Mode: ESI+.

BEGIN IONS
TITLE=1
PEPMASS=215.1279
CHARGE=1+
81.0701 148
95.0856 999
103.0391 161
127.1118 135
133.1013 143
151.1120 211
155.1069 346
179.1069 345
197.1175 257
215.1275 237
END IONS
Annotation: Ion formula C11H19O4+; adduct and structure open. Elutes at 2.0 min.
Peaks:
  81.0701: C6H9+
  95.0856: C7H11+
  103.0391: C4H7O3+
  127.1118: C8H15O+
  133.1013: C10H13+
  151.1120: C10H15O+
  155.1069: C9H15O2+
  179.1069: C11H15O2+
  197.1175: C11H17O3+
  215.1275: precursor

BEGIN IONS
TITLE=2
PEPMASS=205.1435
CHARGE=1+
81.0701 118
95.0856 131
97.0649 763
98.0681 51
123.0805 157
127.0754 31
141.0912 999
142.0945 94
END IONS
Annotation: C10H21O4+; most likely C10H20O4 as [M+H]+. No structure assigned. Elutes at 2.0 min.
Peaks:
  81.0701: C6H9+
  95.0856: C7H11+
  97.0649: C6H9O+
  141.0912: C8H13O2+

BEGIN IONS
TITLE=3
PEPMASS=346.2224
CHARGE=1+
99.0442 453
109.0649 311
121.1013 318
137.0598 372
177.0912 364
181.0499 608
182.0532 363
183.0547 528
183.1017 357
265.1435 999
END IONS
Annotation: C17H32NO6+; most likely C17H28O6 as [M+NH4]+. No structure assigned. Elutes at 2.1 min.
Peaks:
  99.0442: C5H7O2+
  109.0649: C7H9O+
  121.1013: C9H13+
  137.0598: C8H9O2+
  177.0912: C11H13O2+
  181.0499: C9H9O4+
  183.1017: C10H15O3+
  265.1435: C15H21O4+

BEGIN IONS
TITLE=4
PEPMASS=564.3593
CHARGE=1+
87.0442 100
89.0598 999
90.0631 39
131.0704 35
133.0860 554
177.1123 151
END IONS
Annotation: C24H50O13, seen as [M+NH4]+. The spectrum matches dodecaethylene glycol, OCCOCCOCCOCCOCCOCCOCCOCCOCCOCCOCCOCCO (MSI level 2). Compound class: Organooxygen compounds. Elutes at 2.0 min.
Peaks:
  87.0442: C4H7O2+
  89.0598: C4H9O2+ (*CCOCCO)
  131.0704: C6H11O3+
  133.0860: C6H13O3+ (*CCOCCOCCO)
  177.1123: C8H17O4+ (*CCOCCOCCOCCO)

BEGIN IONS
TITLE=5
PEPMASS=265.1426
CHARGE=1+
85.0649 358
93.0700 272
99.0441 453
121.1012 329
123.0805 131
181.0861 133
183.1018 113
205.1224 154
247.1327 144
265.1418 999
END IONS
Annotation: Not annotated. Elutes at 2.1 min.

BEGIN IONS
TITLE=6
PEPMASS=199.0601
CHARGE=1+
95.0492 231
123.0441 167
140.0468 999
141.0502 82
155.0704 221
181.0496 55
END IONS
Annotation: [M+H]+ of Syringic acid (C9H10O5); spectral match. OC(=O)c1cc(OC)c(O)c(OC)c1. Class: Benzenoids / Benzene and substituted derivatives. Elutes at 2.1 min.
Peaks:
  95.0492: C6H7O+
  123.0441: C7H7O2+
  140.0468: C7H8O3+•
  155.0704: C8H11O3+
  181.0496: C9H9O4+

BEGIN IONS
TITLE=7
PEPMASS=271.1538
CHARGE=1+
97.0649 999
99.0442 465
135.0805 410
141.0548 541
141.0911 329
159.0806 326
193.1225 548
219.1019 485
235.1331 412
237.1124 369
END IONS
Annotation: Ion formula C14H23O5+; adduct and structure open. Elutes at 2.0 min.
Peaks:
  97.0649: C6H9O+
  99.0442: C5H7O2+
  135.0805: C9H11O+
  141.0548: C7H9O3+
  141.0911: C8H13O2+
  159.0806: C11H11O+
  193.1225: C12H17O2+
  219.1019: C13H15O3+
  235.1331: C14H19O3+
  237.1124: C13H17O4+

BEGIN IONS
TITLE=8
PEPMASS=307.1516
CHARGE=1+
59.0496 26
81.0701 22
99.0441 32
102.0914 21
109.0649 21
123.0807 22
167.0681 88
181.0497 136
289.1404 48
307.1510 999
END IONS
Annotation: Ion formula C15H24NaO5+; adduct and structure open. Possibly formed in the source. Elutes at 2.1 min.
Peaks:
  59.0496: C3H7O+
  81.0701: C6H9+
  99.0441: C5H7O2+
  109.0649: C7H9O+
  167.0681: C7H12NaO3+
  181.0497: C9H9O4+
  289.1404: C15H22NaO4+
  307.1510: precursor

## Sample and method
Source: Homo sapiens
Instrument: Q Exactive
Sample metadata: method: C18 reverse phase, positive ESI, Q Exactive; time: day 3; material: oral cavity swab; extract: ethanol-water (9:1)
